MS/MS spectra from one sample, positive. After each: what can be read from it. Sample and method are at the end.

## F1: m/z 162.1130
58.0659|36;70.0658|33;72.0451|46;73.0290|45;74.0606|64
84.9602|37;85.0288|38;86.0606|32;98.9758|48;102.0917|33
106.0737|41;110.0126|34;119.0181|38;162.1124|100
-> Ion formula C7H16NO3+; adduct and structure open. Observed at 17 s.
Assigned peaks: 58.0659: C3H8N+ loss of C4H8O3 | 70.0658: C4H8N+ loss of C3H8O3 | 72.0451: C3H6NO+ loss of C4H10O2 | 73.0290: C3H5O2+ loss of C4H11NO | 74.0606: C3H8NO+ loss of C4H8O2 | 85.0288: C4H5O2+ loss of C3H11NO | 86.0606: C4H8NO+ loss of C3H8O2 | 102.0917: C5H12NO+ loss of C2H4O2 | 162.1124: C7H16NO3+ precursor

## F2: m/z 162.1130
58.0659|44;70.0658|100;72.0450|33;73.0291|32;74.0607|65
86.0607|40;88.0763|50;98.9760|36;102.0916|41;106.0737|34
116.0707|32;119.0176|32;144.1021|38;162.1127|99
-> Ion formula C7H16NO3+; adduct and structure open. Observed at 18 s.
Assigned peaks: 58.0659: C3H8N+ loss of C4H8O3 | 70.0658: C4H8N+ loss of C3H8O3 | 72.0450: C3H6NO+ loss of C4H10O2 | 73.0291: C3H5O2+ loss of C4H11NO | 74.0607: C3H8NO+ loss of C4H8O2 | 86.0607: C4H8NO+ loss of C3H8O2 | 88.0763: C4H10NO+ loss of C3H6O2 | 102.0916: C5H12NO+ loss of C2H4O2 | 116.0707: C5H10NO2+ loss of C2H6O | 144.1021: C7H14NO2+ loss of H2O | 162.1127: C7H16NO3+ precursor

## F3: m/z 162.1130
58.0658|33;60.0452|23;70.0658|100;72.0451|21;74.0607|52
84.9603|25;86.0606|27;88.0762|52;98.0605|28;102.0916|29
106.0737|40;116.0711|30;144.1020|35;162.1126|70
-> Ion formula C7H16NO3+; adduct and structure open. Observed at 19 s.
Assigned peaks: 58.0658: C3H8N+ loss of C4H8O3 | 60.0452: C2H6NO+ loss of C5H10O2 | 70.0658: C4H8N+ loss of C3H8O3 | 72.0451: C3H6NO+ loss of C4H10O2 | 74.0607: C3H8NO+ loss of C4H8O2 | 86.0606: C4H8NO+ loss of C3H8O2 | 88.0762: C4H10NO+ loss of C3H6O2 | 98.0605: C5H8NO+ loss of C2H8O2 | 102.0916: C5H12NO+ loss of C2H4O2 | 116.0711: C5H10NO2+ loss of C2H6O | 144.1020: C7H14NO2+ loss of H2O | 162.1126: C7H16NO3+ precursor

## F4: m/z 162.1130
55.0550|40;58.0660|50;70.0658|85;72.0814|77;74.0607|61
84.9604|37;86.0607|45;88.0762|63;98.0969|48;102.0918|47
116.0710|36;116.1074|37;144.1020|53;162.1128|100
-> Ion formula C7H16NO3+; adduct and structure open. Observed at 19 s.
Assigned peaks: 55.0550: C4H7+ loss of C3H9NO3 | 58.0660: C3H8N+ loss of C4H8O3 | 70.0658: C4H8N+ loss of C3H8O3 | 72.0814: C4H10N+ loss of C3H6O3 | 74.0607: C3H8NO+ loss of C4H8O2 | 86.0607: C4H8NO+ loss of C3H8O2 | 88.0762: C4H10NO+ loss of C3H6O2 | 98.0969: C6H12N+ loss of CH2O2 + H2O | 102.0918: C5H12NO+ loss of C2H4O2 | 116.0710: C5H10NO2+ loss of C2H6O | 116.1074: C6H14NO+ loss of CH2O2 | 144.1020: C7H14NO2+ loss of H2O | 162.1128: C7H16NO3+ precursor

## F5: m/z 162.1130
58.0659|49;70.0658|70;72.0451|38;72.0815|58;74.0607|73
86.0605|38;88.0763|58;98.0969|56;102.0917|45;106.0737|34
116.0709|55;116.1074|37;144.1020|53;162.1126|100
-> Ion formula C7H16NO3+; adduct and structure open. Observed at 20 s.
Assigned peaks: 58.0659: C3H8N+ loss of C4H8O3 | 70.0658: C4H8N+ loss of C3H8O3 | 72.0451: C3H6NO+ loss of C4H10O2 | 72.0815: C4H10N+ loss of C3H6O3 | 74.0607: C3H8NO+ loss of C4H8O2 | 86.0605: C4H8NO+ loss of C3H8O2 | 88.0763: C4H10NO+ loss of C3H6O2 | 98.0969: C6H12N+ loss of CH2O2 + H2O | 102.0917: C5H12NO+ loss of C2H4O2 | 116.0709: C5H10NO2+ loss of C2H6O | 116.1074: C6H14NO+ loss of CH2O2 | 144.1020: C7H14NO2+ loss of H2O | 162.1126: C7H16NO3+ precursor

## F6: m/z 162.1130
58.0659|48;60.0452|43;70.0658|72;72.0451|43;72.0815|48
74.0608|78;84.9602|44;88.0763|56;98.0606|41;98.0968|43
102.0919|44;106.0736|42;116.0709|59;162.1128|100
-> Ion formula C7H16NO3+; adduct and structure open. Observed at 21 s.
Assigned peaks: 58.0659: C3H8N+ loss of C4H8O3 | 60.0452: C2H6NO+ loss of C5H10O2 | 70.0658: C4H8N+ loss of C3H8O3 | 72.0451: C3H6NO+ loss of C4H10O2 | 72.0815: C4H10N+ loss of C3H6O3 | 74.0608: C3H8NO+ loss of C4H8O2 | 88.0763: C4H10NO+ loss of C3H6O2 | 98.0606: C5H8NO+ loss of C2H8O2 | 98.0968: C6H12N+ loss of CH2O2 + H2O | 102.0919: C5H12NO+ loss of C2H4O2 | 116.0709: C5H10NO2+ loss of C2H6O | 162.1128: C7H16NO3+ precursor

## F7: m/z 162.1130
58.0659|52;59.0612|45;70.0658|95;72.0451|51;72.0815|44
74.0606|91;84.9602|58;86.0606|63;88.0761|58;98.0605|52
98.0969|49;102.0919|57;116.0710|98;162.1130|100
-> Best ion formula, uncertain: C7H16NO3+. Observed at 21 s.
Assigned peaks: 58.0659: C3H8N+ loss of C4H8O3 | 70.0658: C4H8N+ loss of C3H8O3 | 72.0451: C3H6NO+ loss of C4H10O2 | 72.0815: C4H10N+ loss of C3H6O3 | 74.0606: C3H8NO+ loss of C4H8O2 | 86.0606: C4H8NO+ loss of C3H8O2 | 88.0761: C4H10NO+ loss of C3H6O2 | 98.0605: C5H8NO+ loss of C2H8O2 | 98.0969: C6H12N+ loss of CH2O2 + H2O | 102.0919: C5H12NO+ loss of C2H4O2 | 116.0710: C5H10NO2+ loss of C2H6O | 162.1130: C7H16NO3+ precursor

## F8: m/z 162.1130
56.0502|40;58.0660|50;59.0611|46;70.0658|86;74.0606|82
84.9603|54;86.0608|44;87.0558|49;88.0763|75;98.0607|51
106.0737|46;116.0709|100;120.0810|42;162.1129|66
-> Ion formula C7H16NO3+; adduct and structure open. Observed at 22 s.
Assigned peaks: 56.0502: C3H6N+ loss of C4H10O3 | 58.0660: C3H8N+ loss of C4H8O3 | 70.0658: C4H8N+ loss of C3H8O3 | 74.0606: C3H8NO+ loss of C4H8O2 | 86.0608: C4H8NO+ loss of C3H8O2 | 88.0763: C4H10NO+ loss of C3H6O2 | 98.0607: C5H8NO+ loss of C2H8O2 | 116.0709: C5H10NO2+ loss of C2H6O | 162.1129: C7H16NO3+ precursor

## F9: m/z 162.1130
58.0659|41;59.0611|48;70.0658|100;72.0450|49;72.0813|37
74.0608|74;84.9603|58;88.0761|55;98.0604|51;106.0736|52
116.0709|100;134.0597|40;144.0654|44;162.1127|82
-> Ion formula C7H16NO3+; adduct and structure open. Observed at 23 s.
Assigned peaks: 58.0659: C3H8N+ loss of C4H8O3 | 70.0658: C4H8N+ loss of C3H8O3 | 72.0450: C3H6NO+ loss of C4H10O2 | 72.0813: C4H10N+ loss of C3H6O3 | 74.0608: C3H8NO+ loss of C4H8O2 | 88.0761: C4H10NO+ loss of C3H6O2 | 98.0604: C5H8NO+ loss of C2H8O2 | 116.0709: C5H10NO2+ loss of C2H6O | 162.1127: C7H16NO3+ precursor

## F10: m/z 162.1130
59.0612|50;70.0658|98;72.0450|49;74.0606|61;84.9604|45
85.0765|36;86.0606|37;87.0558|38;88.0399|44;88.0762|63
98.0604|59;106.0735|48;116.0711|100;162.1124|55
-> Ion formula C7H16NO3+; adduct and structure open. Observed at 23 s.
Assigned peaks: 70.0658: C4H8N+ loss of C3H8O3 | 72.0450: C3H6NO+ loss of C4H10O2 | 74.0606: C3H8NO+ loss of C4H8O2 | 86.0606: C4H8NO+ loss of C3H8O2 | 88.0399: C3H6NO2+ loss of C4H10O | 88.0762: C4H10NO+ loss of C3H6O2 | 98.0604: C5H8NO+ loss of C2H8O2 | 116.0711: C5H10NO2+ loss of C2H6O | 162.1124: C7H16NO3+ precursor

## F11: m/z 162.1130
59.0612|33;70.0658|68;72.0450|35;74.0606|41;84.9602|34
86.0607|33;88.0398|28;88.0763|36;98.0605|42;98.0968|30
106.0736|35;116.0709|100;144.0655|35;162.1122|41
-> Ion formula C7H16NO3+; adduct and structure open. Observed at 24 s.
Assigned peaks: 70.0658: C4H8N+ loss of C3H8O3 | 72.0450: C3H6NO+ loss of C4H10O2 | 74.0606: C3H8NO+ loss of C4H8O2 | 86.0607: C4H8NO+ loss of C3H8O2 | 88.0398: C3H6NO2+ loss of C4H10O | 88.0763: C4H10NO+ loss of C3H6O2 | 98.0605: C5H8NO+ loss of C2H8O2 | 98.0968: C6H12N+ loss of CH2O2 + H2O | 116.0709: C5H10NO2+ loss of C2H6O | 162.1122: C7H16NO3+ precursor

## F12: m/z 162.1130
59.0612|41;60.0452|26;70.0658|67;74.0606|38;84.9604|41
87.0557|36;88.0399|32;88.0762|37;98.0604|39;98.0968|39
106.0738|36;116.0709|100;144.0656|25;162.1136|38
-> Ion formula C7H16NO3+; adduct and structure open. Observed at 24 s.
Assigned peaks: 60.0452: C2H6NO+ loss of C5H10O2 | 70.0658: C4H8N+ loss of C3H8O3 | 74.0606: C3H8NO+ loss of C4H8O2 | 88.0399: C3H6NO2+ loss of C4H10O | 88.0762: C4H10NO+ loss of C3H6O2 | 98.0604: C5H8NO+ loss of C2H8O2 | 98.0968: C6H12N+ loss of CH2O2 + H2O | 116.0709: C5H10NO2+ loss of C2H6O | 162.1136: C7H16NO3+ precursor

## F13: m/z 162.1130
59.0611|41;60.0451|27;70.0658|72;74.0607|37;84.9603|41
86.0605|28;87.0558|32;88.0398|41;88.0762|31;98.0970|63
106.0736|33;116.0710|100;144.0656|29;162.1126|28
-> Ion formula C7H16NO3+; adduct and structure open. Observed at 25 s.
Assigned peaks: 60.0451: C2H6NO+ loss of C5H10O2 | 70.0658: C4H8N+ loss of C3H8O3 | 74.0607: C3H8NO+ loss of C4H8O2 | 86.0605: C4H8NO+ loss of C3H8O2 | 88.0398: C3H6NO2+ loss of C4H10O | 88.0762: C4H10NO+ loss of C3H6O2 | 98.0970: C6H12N+ loss of CH2O2 + H2O | 116.0710: C5H10NO2+ loss of C2H6O | 162.1126: C7H16NO3+ precursor

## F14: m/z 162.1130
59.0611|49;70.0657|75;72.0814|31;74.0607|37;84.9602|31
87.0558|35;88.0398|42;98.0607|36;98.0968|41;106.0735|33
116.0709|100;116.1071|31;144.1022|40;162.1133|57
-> Ion formula C7H16NO3+; adduct and structure open. Observed at 26 s.
Assigned peaks: 70.0657: C4H8N+ loss of C3H8O3 | 72.0814: C4H10N+ loss of C3H6O3 | 74.0607: C3H8NO+ loss of C4H8O2 | 88.0398: C3H6NO2+ loss of C4H10O | 98.0607: C5H8NO+ loss of C2H8O2 | 98.0968: C6H12N+ loss of CH2O2 + H2O | 116.0709: C5H10NO2+ loss of C2H6O | 116.1071: C6H14NO+ loss of CH2O2 | 144.1022: C7H14NO2+ loss of H2O | 162.1133: C7H16NO3+ precursor

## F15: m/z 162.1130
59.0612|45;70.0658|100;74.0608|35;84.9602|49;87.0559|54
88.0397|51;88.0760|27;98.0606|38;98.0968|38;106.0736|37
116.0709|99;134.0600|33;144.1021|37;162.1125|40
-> Ion formula C7H16NO3+; adduct and structure open. Observed at 26 s.
Assigned peaks: 70.0658: C4H8N+ loss of C3H8O3 | 74.0608: C3H8NO+ loss of C4H8O2 | 88.0397: C3H6NO2+ loss of C4H10O | 88.0760: C4H10NO+ loss of C3H6O2 | 98.0606: C5H8NO+ loss of C2H8O2 | 98.0968: C6H12N+ loss of CH2O2 + H2O | 116.0709: C5H10NO2+ loss of C2H6O | 144.1021: C7H14NO2+ loss of H2O | 162.1125: C7H16NO3+ precursor

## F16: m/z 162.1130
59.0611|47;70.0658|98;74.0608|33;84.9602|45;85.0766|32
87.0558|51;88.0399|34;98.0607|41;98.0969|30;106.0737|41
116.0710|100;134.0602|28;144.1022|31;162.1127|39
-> Ion formula C7H16NO3+; adduct and structure open. Observed at 27 s.
Assigned peaks: 70.0658: C4H8N+ loss of C3H8O3 | 74.0608: C3H8NO+ loss of C4H8O2 | 88.0399: C3H6NO2+ loss of C4H10O | 98.0607: C5H8NO+ loss of C2H8O2 | 98.0969: C6H12N+ loss of CH2O2 + H2O | 116.0710: C5H10NO2+ loss of C2H6O | 144.1022: C7H14NO2+ loss of H2O | 162.1127: C7H16NO3+ precursor

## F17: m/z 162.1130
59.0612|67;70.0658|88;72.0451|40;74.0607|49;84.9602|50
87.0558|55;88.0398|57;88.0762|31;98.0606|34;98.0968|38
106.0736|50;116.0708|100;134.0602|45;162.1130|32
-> Ion formula C7H16NO3+; adduct and structure open. Observed at 28 s.
Assigned peaks: 70.0658: C4H8N+ loss of C3H8O3 | 72.0451: C3H6NO+ loss of C4H10O2 | 74.0607: C3H8NO+ loss of C4H8O2 | 88.0398: C3H6NO2+ loss of C4H10O | 88.0762: C4H10NO+ loss of C3H6O2 | 98.0606: C5H8NO+ loss of C2H8O2 | 98.0968: C6H12N+ loss of CH2O2 + H2O | 116.0708: C5H10NO2+ loss of C2H6O | 162.1130: C7H16NO3+ precursor

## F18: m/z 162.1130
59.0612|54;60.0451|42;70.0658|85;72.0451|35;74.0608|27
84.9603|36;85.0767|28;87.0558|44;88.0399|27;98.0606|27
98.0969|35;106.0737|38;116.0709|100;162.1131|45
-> Ion formula C7H16NO3+; adduct and structure open. Observed at 28 s.
Assigned peaks: 60.0451: C2H6NO+ loss of C5H10O2 | 70.0658: C4H8N+ loss of C3H8O3 | 72.0451: C3H6NO+ loss of C4H10O2 | 74.0608: C3H8NO+ loss of C4H8O2 | 88.0399: C3H6NO2+ loss of C4H10O | 98.0606: C5H8NO+ loss of C2H8O2 | 98.0969: C6H12N+ loss of CH2O2 + H2O | 116.0709: C5H10NO2+ loss of C2H6O | 162.1131: C7H16NO3+ precursor

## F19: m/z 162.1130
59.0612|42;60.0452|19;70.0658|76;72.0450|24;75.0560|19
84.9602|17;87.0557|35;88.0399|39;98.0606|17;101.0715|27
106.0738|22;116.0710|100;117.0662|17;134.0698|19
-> Ion formula C7H16NO3+; adduct and structure open. Observed at 41 s.
Assigned peaks: 60.0452: C2H6NO+ loss of C5H10O2 | 70.0658: C4H8N+ loss of C3H8O3 | 72.0450: C3H6NO+ loss of C4H10O2 | 88.0399: C3H6NO2+ loss of C4H10O | 98.0606: C5H8NO+ loss of C2H8O2 | 116.0710: C5H10NO2+ loss of C2H6O

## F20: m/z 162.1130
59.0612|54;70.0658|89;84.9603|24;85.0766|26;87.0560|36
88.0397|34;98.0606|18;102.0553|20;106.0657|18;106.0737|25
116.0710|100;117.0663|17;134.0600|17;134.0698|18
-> Ion formula C7H16NO3+; adduct and structure open. Observed at 42 s.
Assigned peaks: 70.0658: C4H8N+ loss of C3H8O3 | 88.0397: C3H6NO2+ loss of C4H10O | 98.0606: C5H8NO+ loss of C2H8O2 | 102.0553: C4H8NO2+ loss of C3H8O | 116.0710: C5H10NO2+ loss of C2H6O

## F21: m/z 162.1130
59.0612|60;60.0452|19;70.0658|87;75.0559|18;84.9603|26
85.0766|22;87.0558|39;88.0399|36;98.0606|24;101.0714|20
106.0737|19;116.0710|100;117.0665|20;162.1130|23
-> Ion formula C7H16NO3+; adduct and structure open. Observed at 43 s.
Assigned peaks: 60.0452: C2H6NO+ loss of C5H10O2 | 70.0658: C4H8N+ loss of C3H8O3 | 88.0399: C3H6NO2+ loss of C4H10O | 98.0606: C5H8NO+ loss of C2H8O2 | 116.0710: C5H10NO2+ loss of C2H6O | 162.1130: C7H16NO3+ precursor

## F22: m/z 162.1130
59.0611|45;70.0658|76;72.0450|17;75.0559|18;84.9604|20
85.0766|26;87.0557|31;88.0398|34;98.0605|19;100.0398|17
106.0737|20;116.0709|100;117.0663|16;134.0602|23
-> Ion formula C7H16NO3+; adduct and structure open. Observed at 45 s.
Assigned peaks: 70.0658: C4H8N+ loss of C3H8O3 | 72.0450: C3H6NO+ loss of C4H10O2 | 88.0398: C3H6NO2+ loss of C4H10O | 98.0605: C5H8NO+ loss of C2H8O2 | 100.0398: C4H6NO2+ loss of C3H10O | 116.0709: C5H10NO2+ loss of C2H6O

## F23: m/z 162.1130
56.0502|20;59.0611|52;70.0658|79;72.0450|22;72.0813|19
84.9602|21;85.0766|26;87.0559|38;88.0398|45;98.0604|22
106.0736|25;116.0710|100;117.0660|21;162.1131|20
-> Ion formula C7H16NO3+; adduct and structure open. Observed at 45 s.
Assigned peaks: 56.0502: C3H6N+ loss of C4H10O3 | 70.0658: C4H8N+ loss of C3H8O3 | 72.0450: C3H6NO+ loss of C4H10O2 | 72.0813: C4H10N+ loss of C3H6O3 | 88.0398: C3H6NO2+ loss of C4H10O | 98.0604: C5H8NO+ loss of C2H8O2 | 116.0710: C5H10NO2+ loss of C2H6O | 162.1131: C7H16NO3+ precursor

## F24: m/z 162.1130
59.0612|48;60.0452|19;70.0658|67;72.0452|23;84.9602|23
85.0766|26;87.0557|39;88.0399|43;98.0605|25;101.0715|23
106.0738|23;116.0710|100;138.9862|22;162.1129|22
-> Ion formula C7H16NO3+; adduct and structure open. Observed at 46 s.
Assigned peaks: 60.0452: C2H6NO+ loss of C5H10O2 | 70.0658: C4H8N+ loss of C3H8O3 | 72.0452: C3H6NO+ loss of C4H10O2 | 88.0399: C3H6NO2+ loss of C4H10O | 98.0605: C5H8NO+ loss of C2H8O2 | 116.0710: C5H10NO2+ loss of C2H6O | 162.1129: C7H16NO3+ precursor

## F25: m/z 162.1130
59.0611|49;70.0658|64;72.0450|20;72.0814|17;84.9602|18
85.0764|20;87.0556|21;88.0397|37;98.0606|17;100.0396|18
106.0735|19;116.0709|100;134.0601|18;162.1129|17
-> Ion formula C7H16NO3+; adduct and structure open. Observed at 48 s.
Assigned peaks: 70.0658: C4H8N+ loss of C3H8O3 | 72.0450: C3H6NO+ loss of C4H10O2 | 72.0814: C4H10N+ loss of C3H6O3 | 88.0397: C3H6NO2+ loss of C4H10O | 98.0606: C5H8NO+ loss of C2H8O2 | 100.0396: C4H6NO2+ loss of C3H10O | 116.0709: C5H10NO2+ loss of C2H6O | 162.1129: C7H16NO3+ precursor

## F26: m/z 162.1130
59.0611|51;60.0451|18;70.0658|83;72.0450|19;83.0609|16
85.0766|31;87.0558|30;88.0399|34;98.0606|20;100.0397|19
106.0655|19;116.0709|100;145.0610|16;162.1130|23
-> Ion formula C7H16NO3+; adduct and structure open. Observed at 49 s.
Assigned peaks: 60.0451: C2H6NO+ loss of C5H10O2 | 70.0658: C4H8N+ loss of C3H8O3 | 72.0450: C3H6NO+ loss of C4H10O2 | 88.0399: C3H6NO2+ loss of C4H10O | 98.0606: C5H8NO+ loss of C2H8O2 | 100.0397: C4H6NO2+ loss of C3H10O | 116.0709: C5H10NO2+ loss of C2H6O | 162.1130: C7H16NO3+ precursor

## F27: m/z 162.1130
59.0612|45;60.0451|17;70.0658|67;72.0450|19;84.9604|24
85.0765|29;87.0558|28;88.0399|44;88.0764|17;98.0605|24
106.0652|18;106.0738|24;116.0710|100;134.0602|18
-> Ion formula C7H16NO3+; adduct and structure open. Observed at 50 s.
Assigned peaks: 60.0451: C2H6NO+ loss of C5H10O2 | 70.0658: C4H8N+ loss of C3H8O3 | 72.0450: C3H6NO+ loss of C4H10O2 | 88.0399: C3H6NO2+ loss of C4H10O | 88.0764: C4H10NO+ loss of C3H6O2 | 98.0605: C5H8NO+ loss of C2H8O2 | 116.0710: C5H10NO2+ loss of C2H6O

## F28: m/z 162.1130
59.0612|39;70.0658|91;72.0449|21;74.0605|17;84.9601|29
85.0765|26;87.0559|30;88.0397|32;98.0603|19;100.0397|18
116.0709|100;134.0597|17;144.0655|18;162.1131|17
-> Ion formula C7H16NO3+; adduct and structure open. Observed at 51 s.
Assigned peaks: 70.0658: C4H8N+ loss of C3H8O3 | 72.0449: C3H6NO+ loss of C4H10O2 | 74.0605: C3H8NO+ loss of C4H8O2 | 88.0397: C3H6NO2+ loss of C4H10O | 98.0603: C5H8NO+ loss of C2H8O2 | 100.0397: C4H6NO2+ loss of C3H10O | 116.0709: C5H10NO2+ loss of C2H6O | 162.1131: C7H16NO3+ precursor

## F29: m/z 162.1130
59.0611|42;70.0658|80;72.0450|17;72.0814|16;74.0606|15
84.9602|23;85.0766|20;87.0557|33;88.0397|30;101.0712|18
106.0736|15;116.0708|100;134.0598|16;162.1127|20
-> Ion formula C7H16NO3+; adduct and structure open. Observed at 52 s.
Assigned peaks: 70.0658: C4H8N+ loss of C3H8O3 | 72.0450: C3H6NO+ loss of C4H10O2 | 72.0814: C4H10N+ loss of C3H6O3 | 74.0606: C3H8NO+ loss of C4H8O2 | 88.0397: C3H6NO2+ loss of C4H10O | 116.0708: C5H10NO2+ loss of C2H6O | 162.1127: C7H16NO3+ precursor

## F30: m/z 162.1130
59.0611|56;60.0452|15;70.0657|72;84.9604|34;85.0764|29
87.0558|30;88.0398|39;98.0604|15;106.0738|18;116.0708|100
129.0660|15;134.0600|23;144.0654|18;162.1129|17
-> Ion formula C7H16NO3+; adduct and structure open. Observed at 52 s.
Assigned peaks: 60.0452: C2H6NO+ loss of C5H10O2 | 70.0657: C4H8N+ loss of C3H8O3 | 88.0398: C3H6NO2+ loss of C4H10O | 98.0604: C5H8NO+ loss of C2H8O2 | 116.0708: C5H10NO2+ loss of C2H6O | 162.1129: C7H16NO3+ precursor

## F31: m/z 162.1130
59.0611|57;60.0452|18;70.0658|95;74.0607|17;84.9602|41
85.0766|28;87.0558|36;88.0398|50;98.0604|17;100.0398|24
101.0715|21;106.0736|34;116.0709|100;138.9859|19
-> Ion formula C7H16NO3+; adduct and structure open. Observed at 53 s.
Assigned peaks: 60.0452: C2H6NO+ loss of C5H10O2 | 70.0658: C4H8N+ loss of C3H8O3 | 74.0607: C3H8NO+ loss of C4H8O2 | 88.0398: C3H6NO2+ loss of C4H10O | 98.0604: C5H8NO+ loss of C2H8O2 | 100.0398: C4H6NO2+ loss of C3H10O | 116.0709: C5H10NO2+ loss of C2H6O

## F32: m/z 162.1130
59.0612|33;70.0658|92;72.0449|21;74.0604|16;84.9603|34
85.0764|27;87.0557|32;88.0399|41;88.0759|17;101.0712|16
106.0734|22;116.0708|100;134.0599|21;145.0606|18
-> Ion formula C7H16NO3+; adduct and structure open. Observed at 55 s.
Assigned peaks: 70.0658: C4H8N+ loss of C3H8O3 | 72.0449: C3H6NO+ loss of C4H10O2 | 74.0604: C3H8NO+ loss of C4H8O2 | 88.0399: C3H6NO2+ loss of C4H10O | 88.0759: C4H10NO+ loss of C3H6O2 | 116.0708: C5H10NO2+ loss of C2H6O

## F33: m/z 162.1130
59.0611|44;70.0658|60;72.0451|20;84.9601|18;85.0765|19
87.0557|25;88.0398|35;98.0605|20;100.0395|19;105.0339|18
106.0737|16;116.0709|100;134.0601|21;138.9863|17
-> Ion formula C7H16NO3+; adduct and structure open. Observed at 55 s.
Assigned peaks: 70.0658: C4H8N+ loss of C3H8O3 | 72.0451: C3H6NO+ loss of C4H10O2 | 88.0398: C3H6NO2+ loss of C4H10O | 98.0605: C5H8NO+ loss of C2H8O2 | 100.0395: C4H6NO2+ loss of C3H10O | 116.0709: C5H10NO2+ loss of C2H6O

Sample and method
Acquired on: Q Exactive Plus
Study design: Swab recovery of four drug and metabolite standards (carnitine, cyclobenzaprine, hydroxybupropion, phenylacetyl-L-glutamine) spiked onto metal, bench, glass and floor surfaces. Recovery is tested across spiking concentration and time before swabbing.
Run details: run type: blank
Data set: Swabbing Project Massive Documents data
Accession: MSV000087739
